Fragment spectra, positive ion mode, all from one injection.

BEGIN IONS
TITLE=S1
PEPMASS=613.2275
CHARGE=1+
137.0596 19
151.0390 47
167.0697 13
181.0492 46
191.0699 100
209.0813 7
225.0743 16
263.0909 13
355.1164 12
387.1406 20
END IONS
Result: Ion C32H37O12+, likely [M+H]+ of C32H36O12; structure open. Likely class: Furanoid lignans. RT = 5.3 min.
Peak formulas, by exact mass: m/z 355.1164 C20H19O6+; m/z 263.0909 C14H15O5+; m/z 209.0813 C11H13O4+; m/z 191.0699 C11H11O3+; m/z 181.0492 C9H9O4+; m/z 167.0697 C9H11O3+; m/z 151.0390 C8H7O3+; m/z 137.0596 C8H9O2+

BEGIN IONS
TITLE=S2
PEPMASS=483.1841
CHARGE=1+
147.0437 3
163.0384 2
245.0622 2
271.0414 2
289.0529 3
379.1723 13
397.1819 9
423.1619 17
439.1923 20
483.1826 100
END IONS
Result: Ion C21H32NaO11+, likely [M+Na]+ of C21H32O11; structure open. RT = 5.3 min.
Peak formulas, by exact mass: m/z 483.1826 C21H32NaO11+ (precursor); m/z 439.1923 C20H32NaO9+ (CO2 lost); m/z 423.1619 C19H28NaO9+ (C2H4O2 lost); m/z 397.1819 C18H30NaO8+ (C3H2O3 lost); m/z 379.1723 C18H28NaO7+ (C3H4O4 lost); m/z 289.0529 C9H14NaO9+ (C12H18O2 lost); m/z 271.0414 C9H12NaO8+; m/z 245.0622 C8H14NaO7+; m/z 163.0384 C9H7O3+; m/z 147.0437 C9H7O2+

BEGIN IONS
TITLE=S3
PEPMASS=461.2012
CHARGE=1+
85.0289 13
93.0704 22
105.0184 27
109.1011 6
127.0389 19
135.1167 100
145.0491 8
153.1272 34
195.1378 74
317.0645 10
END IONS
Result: The ion is C21H33O11+. RT = 5.4 min.
Peak formulas, by exact mass: m/z 195.1378 C12H19O2+; m/z 153.1272 C10H17O+; m/z 145.0491 C6H9O4+; m/z 135.1167 C10H15+; m/z 127.0389 C6H7O3+; m/z 109.1011 C8H13+; m/z 105.0184 C3H5O4+; m/z 93.0704 C7H9+; m/z 85.0289 C4H5O2+

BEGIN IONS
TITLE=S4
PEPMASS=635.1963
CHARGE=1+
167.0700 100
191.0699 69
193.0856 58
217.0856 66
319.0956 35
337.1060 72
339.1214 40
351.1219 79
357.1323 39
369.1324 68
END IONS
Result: Ion formula probably C30H35O15+. RT = 5.4 min.
Ranked candidates for C30H34O15 [M+H]+: COc1cc(C2Oc3c(OC)cc(C=CC=O)cc3C2COC2OC(COC(=O)CC(=O)O)C(O)C(O)C2O)cc(OC)c1O (in silico), p=13%; not listed, p=87%
Peak formulas, by exact mass: m/z 369.1324 C21H21O6+; m/z 357.1323 C20H21O6+; m/z 351.1219 C21H19O5+; m/z 337.1060 C20H17O5+; m/z 319.0956 C20H15O4+; m/z 217.0856 C13H13O3+; m/z 193.0856 C11H13O3+; m/z 191.0699 C11H11O3+; m/z 167.0700 C9H11O3+

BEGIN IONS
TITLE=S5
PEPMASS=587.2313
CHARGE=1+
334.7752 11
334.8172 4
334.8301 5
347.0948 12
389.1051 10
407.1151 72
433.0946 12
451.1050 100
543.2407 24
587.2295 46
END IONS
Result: Ion C25H40NaO14+, likely [M+Na]+ of C25H40O14; structure open. RT = 5.6 min.
Peak formulas, by exact mass: m/z 587.2295 C25H40NaO14+ (precursor); m/z 543.2407 C24H40NaO12+ (CO2 lost); m/z 451.1050 C15H24NaO14+ (C10H16 lost); m/z 433.0946 C15H22NaO13+ (C10H18O lost); m/z 407.1151 C14H24NaO12+ (C11H16O2 lost); m/z 389.1051 C14H22NaO11+ (C11H18O3 lost); m/z 347.0948 C12H20NaO10+

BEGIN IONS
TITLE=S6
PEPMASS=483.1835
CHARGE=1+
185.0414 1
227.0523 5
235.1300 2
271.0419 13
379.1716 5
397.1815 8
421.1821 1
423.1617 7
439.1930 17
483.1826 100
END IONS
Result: Ion C21H32NaO11+, likely [M+Na]+ of C21H32O11; structure open. RT = 5.7 min.
Peak formulas, by exact mass: m/z 483.1826 C21H32NaO11+ (precursor); m/z 439.1930 C20H32NaO9+ (CO2 lost); m/z 423.1617 C19H28NaO9+ (C2H4O2 lost); m/z 421.1821 C20H30NaO8+ (CH2O3 lost); m/z 379.1716 C18H28NaO7+ (C3H4O4 lost); m/z 271.0419 C9H12NaO8+; m/z 235.1300 C12H20NaO3+; m/z 227.0523 C8H12NaO6+; m/z 185.0414 C6H10NaO5+

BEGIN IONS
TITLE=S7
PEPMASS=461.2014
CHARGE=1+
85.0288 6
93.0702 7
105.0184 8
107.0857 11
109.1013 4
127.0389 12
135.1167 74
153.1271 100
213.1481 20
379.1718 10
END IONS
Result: The ion is C21H33O11+. RT = 5.8 min.
Peak formulas, by exact mass: m/z 213.1481 C12H21O3+; m/z 153.1271 C10H17O+; m/z 135.1167 C10H15+; m/z 127.0389 C6H7O3+; m/z 109.1013 C8H13+; m/z 107.0857 C8H11+; m/z 105.0184 C3H5O4+; m/z 93.0702 C7H9+; m/z 85.0288 C4H5O2+

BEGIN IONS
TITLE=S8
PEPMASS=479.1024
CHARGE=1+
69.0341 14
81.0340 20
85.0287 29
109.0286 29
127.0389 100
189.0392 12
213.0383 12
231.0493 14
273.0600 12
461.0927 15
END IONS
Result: Ion formula probably C18H23O15+. RT = 6.0 min.
Peak formulas, by exact mass: m/z 461.0927 C18H21O14+ (H2O lost); m/z 273.0600 C11H13O8+; m/z 231.0493 C9H11O7+; m/z 213.0383 C9H9O6+; m/z 189.0392 C7H9O6+; m/z 127.0389 C6H7O3+; m/z 109.0286 C6H5O2+; m/z 85.0287 C4H5O2+; m/z 81.0340 C5H5O+; m/z 69.0341 C4H5O+

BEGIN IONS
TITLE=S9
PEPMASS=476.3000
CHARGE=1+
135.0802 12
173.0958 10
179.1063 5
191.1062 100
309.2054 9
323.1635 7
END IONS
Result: The ion is C27H42NO6+. RT = 8.1 min.
Peak formulas, by exact mass: m/z 309.2054 C18H29O4+ (C9H13NO2 lost); m/z 191.1062 C12H15O2+; m/z 179.1063 C11H15O2+; m/z 173.0958 C12H13O+; m/z 135.0802 C9H11O+

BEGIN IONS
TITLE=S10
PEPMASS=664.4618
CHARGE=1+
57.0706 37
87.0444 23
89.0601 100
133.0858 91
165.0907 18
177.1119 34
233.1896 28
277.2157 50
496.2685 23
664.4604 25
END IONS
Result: Ion C34H66NO11+, likely [M+NH4]+ of C34H62O11; structure open. RT = 8.2 min.
Ranked candidates for C34H62O11 [M+NH4]+: Oxtoxynol-10, CC(C)(C)CC(C)(C)c1ccc(OCCOCCOCCOCCOCCOCCOCCOCCOCCOCCO)cc1, p=48%; CCCCCCCCc1ccc(OCCOCCOCCOCCOCCOCCOCCOCCOCCOCCO)cc1, p=10%; not listed, p=42%
Peak formulas, by exact mass: m/z 664.4604 C34H66NO11+ (precursor); m/z 277.2157 C18H29O2+; m/z 233.1896 C16H25O+; m/z 177.1119 C8H17O4+; m/z 165.0907 C10H13O2+; m/z 133.0858 C6H13O3+; m/z 89.0601 C4H9O2+; m/z 87.0444 C4H7O2+; m/z 57.0706 C4H9+

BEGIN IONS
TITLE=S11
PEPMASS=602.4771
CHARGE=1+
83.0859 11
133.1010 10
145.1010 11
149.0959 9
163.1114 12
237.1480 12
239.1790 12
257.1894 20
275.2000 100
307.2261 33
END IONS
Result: Ion formula probably C37H64NO5+. RT = 8.5 min.
Peak formulas, by exact mass: m/z 307.2261 C19H31O3+; m/z 275.2000 C18H27O2+; m/z 257.1894 C18H25O+; m/z 239.1790 C18H23+; m/z 237.1480 C14H21O3+; m/z 163.1114 C11H15O+; m/z 149.0959 C10H13O+; m/z 145.1010 C11H13+; m/z 133.1010 C10H13+; m/z 83.0859 C6H11+

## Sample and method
Species: Silphium terebinthinaceum
Mass spectrometer: Orbitrap Fusion
Material: flower
Setting: botanical garden, adult live plants
Project: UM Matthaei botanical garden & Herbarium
Tags: Plant peptides
